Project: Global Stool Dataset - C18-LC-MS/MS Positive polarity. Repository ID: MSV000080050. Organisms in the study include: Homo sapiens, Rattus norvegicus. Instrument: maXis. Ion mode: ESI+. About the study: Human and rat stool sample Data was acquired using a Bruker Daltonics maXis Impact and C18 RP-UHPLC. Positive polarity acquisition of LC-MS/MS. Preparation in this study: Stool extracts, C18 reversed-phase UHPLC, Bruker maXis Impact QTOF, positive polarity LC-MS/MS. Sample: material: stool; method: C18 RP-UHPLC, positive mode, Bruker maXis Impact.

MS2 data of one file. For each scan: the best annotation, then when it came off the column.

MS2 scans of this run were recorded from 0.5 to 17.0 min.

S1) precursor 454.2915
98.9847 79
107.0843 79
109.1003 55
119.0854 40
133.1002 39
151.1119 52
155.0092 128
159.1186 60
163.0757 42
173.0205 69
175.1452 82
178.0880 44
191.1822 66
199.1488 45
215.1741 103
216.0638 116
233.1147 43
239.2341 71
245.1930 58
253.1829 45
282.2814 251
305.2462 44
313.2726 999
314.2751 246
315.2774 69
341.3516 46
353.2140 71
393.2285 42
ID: Lipid: LPE 16:0 (C21H44NO7P, [M+H]+). Eluted at 542 s.
Fragment ions: 313.2726 C19H37O3+ | 305.2462 C20H33O2+ | 233.1147 C14H17O3+ | 173.0205 C3H10O6P+ | 163.0757 C10H11O2+ | 155.0092 C3H8O5P+ | 151.1119 C10H15O+ | 119.0854 C9H11+ | 109.1003 C8H13+ | 107.0843 C8H11+ | 98.9847 H4O4P+

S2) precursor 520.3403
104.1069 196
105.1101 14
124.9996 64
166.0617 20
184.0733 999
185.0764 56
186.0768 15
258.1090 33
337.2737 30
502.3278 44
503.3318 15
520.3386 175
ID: Lipid: LPC 18:2 (C26H50NO7P, [M+H]+). Eluted at 529 s.
Fragment ions: 520.3386 precursor | 502.3278 C26H49NO6P+ (loss of H2O) | 184.0733 C5H15NO4P+ | 124.9996 C2H6O4P+ | 104.1069 C5H14NO+

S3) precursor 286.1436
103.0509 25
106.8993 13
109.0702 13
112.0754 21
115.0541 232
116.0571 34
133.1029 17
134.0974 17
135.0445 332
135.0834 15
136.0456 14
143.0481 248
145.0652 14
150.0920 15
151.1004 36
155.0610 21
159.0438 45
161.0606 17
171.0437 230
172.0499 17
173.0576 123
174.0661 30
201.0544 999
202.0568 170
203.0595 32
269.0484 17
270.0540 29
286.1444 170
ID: Tentative: Piperine (C17H19NO3, [M+H]+), C(=CC=CC(=O)N1CCCCC1)c1ccc2c(c1)OCO2, or a close isomer. Compound class: Alkaloids and derivatives. Eluted at 453 s.
Fragment ions: 286.1444 precursor | 201.0544 C12H9O3+ (loss of C5H11N) | 171.0437 C11H7O2+ | 159.0438 C10H7O2+ | 145.0652 C10H9O+ | 143.0481 C10H7O+ | 135.0445 C8H7O2+ | 115.0541 C9H7+ | 112.0754 C6H10NO+

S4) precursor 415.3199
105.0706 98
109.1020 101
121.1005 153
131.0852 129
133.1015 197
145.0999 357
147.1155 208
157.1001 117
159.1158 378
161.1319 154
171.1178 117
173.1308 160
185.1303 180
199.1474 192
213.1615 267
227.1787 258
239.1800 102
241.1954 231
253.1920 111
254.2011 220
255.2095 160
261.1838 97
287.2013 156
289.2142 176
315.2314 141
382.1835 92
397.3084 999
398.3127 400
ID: Level 2: trihydroxycholestanoic acid | C27H46O5 | [M+H-2H2O]+ | CC(CCCC(C)C1CCC2C3C(O)CC4CC(O)CCC4(C)C3CC(O)C12C)C(=O)O. (Steroids and steroid derivatives). Eluted at 511 s.
Fragment ions: 397.3084 C27H41O2+ (loss of H2O) | 315.2314 C21H31O2+ | 289.2142 C19H29O2+ | 287.2013 C19H27O2+ | 255.2095 C19H27+ | 254.2011 C19H26+• | 241.1954 C18H25+ | 239.1800 C18H23+ | 227.1787 C17H23+ | 213.1615 C16H21+ | 199.1474 C15H19+ | 173.1308 C13H17+ | 161.1319 C12H17+ | 159.1158 C12H15+ | 157.1001 C12H13+ | 147.1155 C11H15+ | 145.0999 C11H13+ | 133.1015 C10H13+ | 131.0852 C10H11+ | 121.1005 C9H13+

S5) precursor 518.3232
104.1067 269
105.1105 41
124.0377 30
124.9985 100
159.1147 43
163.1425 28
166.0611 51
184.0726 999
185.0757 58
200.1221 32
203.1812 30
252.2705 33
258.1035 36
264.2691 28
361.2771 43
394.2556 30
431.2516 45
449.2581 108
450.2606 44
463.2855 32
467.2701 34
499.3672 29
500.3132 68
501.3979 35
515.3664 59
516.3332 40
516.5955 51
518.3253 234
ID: Level 3: LPC 18:3 | C26H48NO7P | [M+H]+. Eluted at 502 s.
Fragment ions: 518.3253 precursor | 500.3132 C26H47NO6P+ (loss of H2O) | 431.2516 C22H40O6P+ (loss of C4H9NO) | 184.0726 C5H15NO4P+ | 166.0611 C5H13NO3P+ | 124.9985 C2H6O4P+ | 104.1067 C5H14NO+

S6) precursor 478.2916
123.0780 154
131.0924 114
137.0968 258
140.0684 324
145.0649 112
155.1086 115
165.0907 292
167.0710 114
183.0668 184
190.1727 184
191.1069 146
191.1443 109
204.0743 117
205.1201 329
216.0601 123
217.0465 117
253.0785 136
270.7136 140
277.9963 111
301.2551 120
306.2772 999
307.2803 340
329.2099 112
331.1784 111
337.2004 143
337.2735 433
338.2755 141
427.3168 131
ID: Fragments are those of a lysophosphatidylethanolamine. Mass fits LPE 18:2, C23H44NO7P, as [M+H]+. Eluted at 528 s.
Fragment ions: 337.2735 C21H37O3+ | 329.2099 C21H29O3+ | 306.2772 C20H36NO+ | 217.0465 C5H14O7P+ | 205.1201 C13H17O2+ | 191.1069 C12H15O2+ | 183.0668 C12H9NO+• | 165.0907 C10H13O2+ | 145.0649 C10H9O+

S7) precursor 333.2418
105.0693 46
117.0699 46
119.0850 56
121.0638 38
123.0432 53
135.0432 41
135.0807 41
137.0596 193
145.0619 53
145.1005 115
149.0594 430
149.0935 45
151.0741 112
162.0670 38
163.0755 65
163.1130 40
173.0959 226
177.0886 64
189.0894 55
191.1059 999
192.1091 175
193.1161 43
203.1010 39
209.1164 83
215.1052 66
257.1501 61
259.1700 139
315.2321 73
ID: Composition C21H33O3+; not identified further. (p = 0.90). Eluted at 514 s.
Fragment ions: 315.2321 C21H31O2+ (loss of H2O) | 259.1700 C17H23O2+ (loss of C4H10O) | 209.1164 C12H17O3+ | 191.1059 C12H15O2+ | 189.0894 C12H13O2+ | 173.0959 C12H13O+ | 163.0755 C10H11O2+ | 151.0741 C9H11O2+ | 149.0594 C9H9O2+ | 145.1005 C11H13+ | 137.0596 C8H9O2+ | 135.0807 C9H11O+ | 135.0432 C8H7O2+ | 123.0432 C7H7O2+ | 119.0850 C9H11+ | 117.0699 C9H9+ | 105.0693 C8H9+

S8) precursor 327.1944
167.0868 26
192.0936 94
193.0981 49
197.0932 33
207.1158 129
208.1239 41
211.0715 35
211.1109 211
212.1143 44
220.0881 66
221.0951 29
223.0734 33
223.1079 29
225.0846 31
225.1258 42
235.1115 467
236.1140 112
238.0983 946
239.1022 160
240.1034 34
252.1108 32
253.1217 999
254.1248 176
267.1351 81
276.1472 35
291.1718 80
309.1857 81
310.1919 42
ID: Composition C21H27O3+; not identified further. (p = 0.98). Eluted at 510 s.
Fragment ions: 309.1857 C21H25O2+ (loss of H2O) | 291.1718 C21H23O+ (loss of 2 H2O) | 267.1351 C18H19O2+ (loss of C3H8O) | 253.1217 C17H17O2+ (loss of C4H10O) | 238.0983 C16H14O2+• | 225.1258 C16H17O+ | 211.1109 C15H15O+ | 207.1158 C16H15+
Candidates for C21H26O3 [M+H]+, with the chance of each: 3-(1-hydroxypentyl)-6,6,9-trimethylbenzo[c]chromen-1-ol, CCCCC(O)c1cc(O)c2c(c1)OC(C)(C)c1ccc(C)cc1-2: 0.08 | 11-Hydroxycannabinol, CCCCCc1cc(O)c2c(c1)OC(C)(C)c1ccc(CO)cc1-2: 0.03 | none of these: 0.89

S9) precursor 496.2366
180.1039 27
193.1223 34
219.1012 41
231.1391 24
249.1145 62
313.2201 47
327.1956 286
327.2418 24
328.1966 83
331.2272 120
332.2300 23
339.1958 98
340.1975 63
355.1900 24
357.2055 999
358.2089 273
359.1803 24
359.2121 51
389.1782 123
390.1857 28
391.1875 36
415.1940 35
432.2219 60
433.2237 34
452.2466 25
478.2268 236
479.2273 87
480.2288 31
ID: C25H38NO7S+; most likely C25H37NO7S as [M+H]+. No structure assigned. (p = 0.91). Eluted at 437 s.
Fragment ions: 478.2268 C25H36NO6S+ (loss of H2O) | 389.1782 C22H29O4S+ | 313.2201 C18H33O2S+ | 249.1145 C11H21O4S+ | 219.1012 C13H15O3+

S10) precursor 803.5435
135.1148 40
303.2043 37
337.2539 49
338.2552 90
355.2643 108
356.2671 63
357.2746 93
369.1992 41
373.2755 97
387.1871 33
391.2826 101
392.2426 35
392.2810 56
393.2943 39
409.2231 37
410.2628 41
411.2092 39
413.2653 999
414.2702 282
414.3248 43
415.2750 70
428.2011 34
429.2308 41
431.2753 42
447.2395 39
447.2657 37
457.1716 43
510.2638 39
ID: Composition C48H76NaO8+; not identified further. Likely class: Steroids and steroid derivatives. (p = 1.00). Eluted at 466 s.

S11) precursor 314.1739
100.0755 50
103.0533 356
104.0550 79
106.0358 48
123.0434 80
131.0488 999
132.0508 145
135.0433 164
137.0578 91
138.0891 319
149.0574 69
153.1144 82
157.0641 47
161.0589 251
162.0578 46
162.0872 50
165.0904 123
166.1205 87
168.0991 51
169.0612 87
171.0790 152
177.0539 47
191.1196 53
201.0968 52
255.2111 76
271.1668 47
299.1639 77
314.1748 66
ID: Composition C19H24NO3+; not identified further. Likely class: Benzodioxoles. (p = 1.00). Eluted at 500 s.
Fragment ions: 314.1748 precursor | 271.1668 C18H23O2+ (loss of HNCO) | 177.0539 C10H9O3+ | 171.0790 C12H11O+ | 165.0904 C10H13O2+ | 161.0589 C10H9O2+ | 157.0641 C11H9O+ | 135.0433 C8H7O2+ | 131.0488 C9H7O+ | 123.0434 C7H7O2+ | 103.0533 C8H7+ | 100.0755 C5H10NO+

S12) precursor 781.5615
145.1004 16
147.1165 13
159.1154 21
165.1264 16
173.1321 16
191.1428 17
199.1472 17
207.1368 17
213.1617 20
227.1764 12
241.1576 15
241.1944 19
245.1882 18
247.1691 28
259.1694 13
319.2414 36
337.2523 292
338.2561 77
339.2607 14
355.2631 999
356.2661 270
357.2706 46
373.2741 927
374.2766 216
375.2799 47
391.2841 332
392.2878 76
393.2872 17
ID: Composition C48H77O8+; not identified further. Likely class: Steroids and steroid derivatives. (p = 1.00). Eluted at 463 s.
Fragment ions: 391.2841 C24H39O4+ | 373.2741 C24H37O3+ | 355.2631 C24H35O2+ | 337.2523 C24H33O+

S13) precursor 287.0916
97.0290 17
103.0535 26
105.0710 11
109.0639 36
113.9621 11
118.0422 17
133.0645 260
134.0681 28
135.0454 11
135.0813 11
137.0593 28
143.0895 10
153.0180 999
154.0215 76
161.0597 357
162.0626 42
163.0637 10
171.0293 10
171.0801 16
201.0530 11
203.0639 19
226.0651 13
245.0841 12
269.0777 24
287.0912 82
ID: Level 2: isosakuranetin | C16H14O5 | [M+H]+ | COc1ccc(C2CC(=O)c3c(O)cc(O)cc3O2)cc1. Eluted at 432 s.
Fragment ions: 287.0912 precursor | 161.0597 C10H9O2+ | 153.0180 C7H5O4+ | 137.0593 C8H9O2+ | 133.0645 C9H9O+ | 109.0639 C7H9O+ (*c1ccc(OC)cc1) | 103.0535 C8H7+ | 97.0290 C5H5O2+

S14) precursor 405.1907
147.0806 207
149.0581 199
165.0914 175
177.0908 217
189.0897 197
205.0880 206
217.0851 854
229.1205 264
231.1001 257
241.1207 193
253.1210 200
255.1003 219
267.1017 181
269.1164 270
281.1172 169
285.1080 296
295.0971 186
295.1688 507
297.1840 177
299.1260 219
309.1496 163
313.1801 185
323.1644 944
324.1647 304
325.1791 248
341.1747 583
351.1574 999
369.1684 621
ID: C22H29O7+; most likely C22H28O7 as [M+H]+. No structure assigned. (p = 0.95). Eluted at 434 s.
Fragment ions: 369.1684 C22H25O5+ (loss of 2 H2O) | 351.1574 C22H23O4+ (loss of 3 H2O) | 341.1747 C21H25O4+ (loss of CH2O2 + H2O) | 325.1791 C21H25O3+ (loss of CH4O4) | 323.1644 C21H23O3+ (loss of CH6O4) | 313.1801 C20H25O3+ (loss of C2H4O4) | 299.1260 C18H19O4+ | 297.1840 C20H25O2+ | 295.1688 C20H23O2+ | 269.1164 C17H17O3+ | 255.1003 C16H15O3+ | 253.1210 C17H17O2+ | 241.1207 C16H17O2+ | 231.1001 C14H15O3+ | 229.1205 C15H17O2+ | 217.0851 C13H13O3+ | 189.0897 C12H13O2+ | 177.0908 C11H13O2+ | 165.0914 C10H13O2+ | 149.0581 C9H9O2+ | 147.0806 C10H11O+

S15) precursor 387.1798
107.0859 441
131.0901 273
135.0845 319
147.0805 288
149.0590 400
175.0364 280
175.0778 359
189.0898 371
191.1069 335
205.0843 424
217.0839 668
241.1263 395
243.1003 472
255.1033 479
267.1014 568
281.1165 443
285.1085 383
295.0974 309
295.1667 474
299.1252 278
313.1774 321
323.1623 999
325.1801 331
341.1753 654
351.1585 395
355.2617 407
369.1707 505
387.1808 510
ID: Composition C22H27O6+; not identified further. (p = 0.98). Eluted at 434 s.
Fragment ions: 387.1808 precursor | 369.1707 C22H25O5+ (loss of H2O) | 351.1585 C22H23O4+ (loss of 2 H2O) | 341.1753 C21H25O4+ (loss of CH2O2) | 325.1801 C21H25O3+ (loss of CH2O3) | 323.1623 C21H23O3+ (loss of CH2O2 + H2O) | 313.1774 C20H25O3+ (loss of C2H2O3) | 299.1252 C18H19O4+ (loss of C4H8O2) | 295.1667 C20H23O2+ (loss of C2H4O4) | 281.1165 C18H17O3+ | 267.1014 C17H15O3+ | 243.1003 C15H15O3+ | 217.0839 C13H13O3+ | 205.0843 C12H13O3+ | 191.1069 C12H15O2+ | 189.0898 C12H13O2+ | 149.0590 C9H9O2+ | 147.0805 C10H11O+ | 107.0859 C8H11+
